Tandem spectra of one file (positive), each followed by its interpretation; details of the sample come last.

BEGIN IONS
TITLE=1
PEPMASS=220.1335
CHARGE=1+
220.1335 100 C13H18NO2+ precursor
161.0598 46 C10H9O2+ (loss of C3H9N)
133.0648 24 C9H9O+ (loss of C4H9NO)
58.0654 13 C3H8N+
60.0810 6 C3H10N+
105.0701 4 C8H9+
119.0495 3 C8H7O+
90.0553 3 C3H8NO2+
117.0699 3 C9H9+
113.0599 2
59.0731 1
202.1072 1
184.0968 1
185.0803 1
115.0548 1
128.9505 1
END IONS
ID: The ion is C13H18NO2+. (p = 1.00). tR 1.2 min.

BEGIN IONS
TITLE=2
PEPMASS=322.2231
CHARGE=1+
115.0757 100 C6H11O2+
280.9875 41
97.0651 34 C6H9O+
322.2235 32 C15H32NO6+ precursor
298.9992 20
185.1171 19
169.0862 15 C9H13O3+
241.1443 13 C13H21O4+ (loss of C2H11NO2)
223.1337 13 C13H19O3+ (loss of C2H13NO3)
127.0753 13 C7H11O2+
101.0602 11 C5H9O2+
195.1375 11 C12H19O2+
259.1191 9
130.1591 9
181.0858 9
287.1121 8
111.0808 7 C7H11O+
88.0215 7
END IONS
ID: Ion C15H32NO6+, likely [M+NH4]+ of C15H28O6; structure open. (p = 0.94). tR 2.9 min.

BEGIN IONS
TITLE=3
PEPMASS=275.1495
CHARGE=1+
117.0549 100 C5H9O3+
95.0858 83 C7H11+
97.0651 45 C6H9O+
103.0393 44 C4H7O3+
179.1067 20 C11H15O2+ (loss of C2H8O4)
123.0806 16 C8H11O+
197.1170 15 C11H17O3+ (loss of C2H6O3)
141.0909 15 C8H13O2+
161.0960 13 C11H13O+
137.0961 13 C9H13O+
99.0443 12 C5H7O2+
75.0441 12 C3H7O2+
115.0757 11 C6H11O2+
133.1008 9
200.1002 9
182.0897 8
119.0858 7 C9H11+
85.0284 7 C4H5O2+
END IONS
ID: Ion C13H23O6+, likely [M+H]+ of C13H22O6; structure open. (p = 0.94). tR 3.2 min.

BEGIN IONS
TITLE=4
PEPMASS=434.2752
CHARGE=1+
169.0860 100 C9H13O3+
434.2782 50 C21H40NO8+ precursor
109.0651 30 C7H9O+
74.0965 23
101.0600 23 C5H9O2+
123.0807 22 C8H11O+
97.0651 20 C6H9O+
183.1021 17 C10H15O3+
227.1287 17 C12H19O4+
115.0757 17 C6H11O2+
127.0755 13 C7H11O2+
125.0594 13 C7H9O2+
187.0970 12 C9H15O4+
113.0600 11 C6H9O2+
121.1014 11 C9H13+
111.0443 10 C6H7O2+
139.0755 10 C8H11O2+
353.1965 9 C19H29O6+ (loss of C2H11NO2)
END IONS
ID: The ion is C21H40NO8+. (p = 0.97). tR 3.8 min.

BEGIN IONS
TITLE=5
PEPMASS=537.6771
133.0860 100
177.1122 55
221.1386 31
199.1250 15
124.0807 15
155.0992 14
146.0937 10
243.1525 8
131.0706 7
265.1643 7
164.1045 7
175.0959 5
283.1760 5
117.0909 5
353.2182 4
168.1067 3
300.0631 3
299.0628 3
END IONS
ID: Unassigned. tR 4.5 min.

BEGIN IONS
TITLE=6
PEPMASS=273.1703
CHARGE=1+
97.0652 100 C6H9O+
95.0859 59 C7H11+
123.0806 45 C8H11O+
171.0568 39
101.0600 39 C5H9O2+
99.0443 35 C5H7O2+
113.0599 35 C6H9O2+
273.1685 30 C14H25O5+ precursor
109.1013 19 C8H13+
208.9559 17
137.0962 16 C9H13O+
59.0493 15 C3H7O+
111.0445 14 C6H7O2+
121.0650 14 C8H9O+
67.0543 13 C5H7+
93.0701 13 C7H9+
149.0596 12 C9H9O2+
255.1600 12 C14H23O4+ (loss of H2O)
END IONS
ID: Ion C14H25O5+, likely [M+H]+ of C14H24O5; structure open. (p = 0.87). tR 4.6 min.

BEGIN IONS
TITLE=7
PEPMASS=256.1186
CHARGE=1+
239.0917 100 C12H15O5+ (loss of NH3)
203.0704 77 C12H11O3+ (loss of 2 H2O + NH3)
221.0816 72 C12H13O4+ (loss of H2O + NH3)
111.0443 46 C6H7O2+
256.1157 46 C12H18NO5+ precursor
151.0755 35 C9H11O2+
193.0859 34 C11H13O3+ (loss of CH5NO2)
127.0757 24 C7H11O2+
89.0599 21 C4H9O2+
239.1501 21
109.0652 17 C7H9O+
133.0863 16
239.1274 16
221.1170 13
97.0650 12 C6H9O+
123.0806 12 C8H11O+
95.0857 11 C7H11+
175.0751 11 C11H11O2+ (loss of CH7NO3)
END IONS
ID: Ion C12H18NO5+, likely [M+NH4]+ of C12H14O5; structure open. (p = 0.95). tR 4.6 min.

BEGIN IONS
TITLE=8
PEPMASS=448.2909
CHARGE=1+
74.0965 100
97.0651 17 C6H9O+
99.0444 11 C5H7O2+
123.0806 8 C8H11O+
113.0600 7 C6H9O2+
109.0651 6 C7H9O+
101.0601 6 C5H9O2+
115.0755 6 C6H11O2+
111.0808 5 C7H11O+
169.0858 4 C9H13O3+
95.0858 4
130.1594 3
139.0753 3
95.0494 3
157.0858 3
111.0444 3
125.0598 3
121.1011 3
END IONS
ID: The ion is C22H42NO8+. (p = 0.97). tR 5.0 min.

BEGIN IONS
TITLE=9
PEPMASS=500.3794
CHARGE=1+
59.0494 100 C3H7O+
117.0912 44 C6H13O2+
130.1591 32
74.0965 28
175.1330 19 C9H19O3+
233.1749 8 C12H25O4+
57.0338 6 C3H5O+
115.0760 5 C6H11O2+
483.3545 4 C24H51O9+ (loss of NH3)
97.0653 4
116.0533 3
123.0810 3
100.1125 3
172.1160 3
99.0810 2
169.0868 2
109.0654 2
END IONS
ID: The ion is C24H54NO9+. Class: Organooxygen compounds. (p = 0.99). tR 5.7 min.

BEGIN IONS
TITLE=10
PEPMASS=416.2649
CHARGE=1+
74.0965 100
113.0600 12 C6H9O2+
97.0651 11 C6H9O+
130.1590 10
99.0443 8 C5H7O2+
123.0804 6 C8H11O+
101.0601 4 C5H9O2+
111.0805 4 C7H11O+
153.0545 4
111.0444 3
109.0653 3
169.0861 3
137.0960 3
95.0859 2
125.0599 2
381.1917 2
139.0756 2
109.1016 2
END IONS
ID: The ion is C21H38NO7+. (p = 0.91). tR 5.8 min.

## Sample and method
Study organism: Cyanobacteria
Instrument: Q Exactive
Study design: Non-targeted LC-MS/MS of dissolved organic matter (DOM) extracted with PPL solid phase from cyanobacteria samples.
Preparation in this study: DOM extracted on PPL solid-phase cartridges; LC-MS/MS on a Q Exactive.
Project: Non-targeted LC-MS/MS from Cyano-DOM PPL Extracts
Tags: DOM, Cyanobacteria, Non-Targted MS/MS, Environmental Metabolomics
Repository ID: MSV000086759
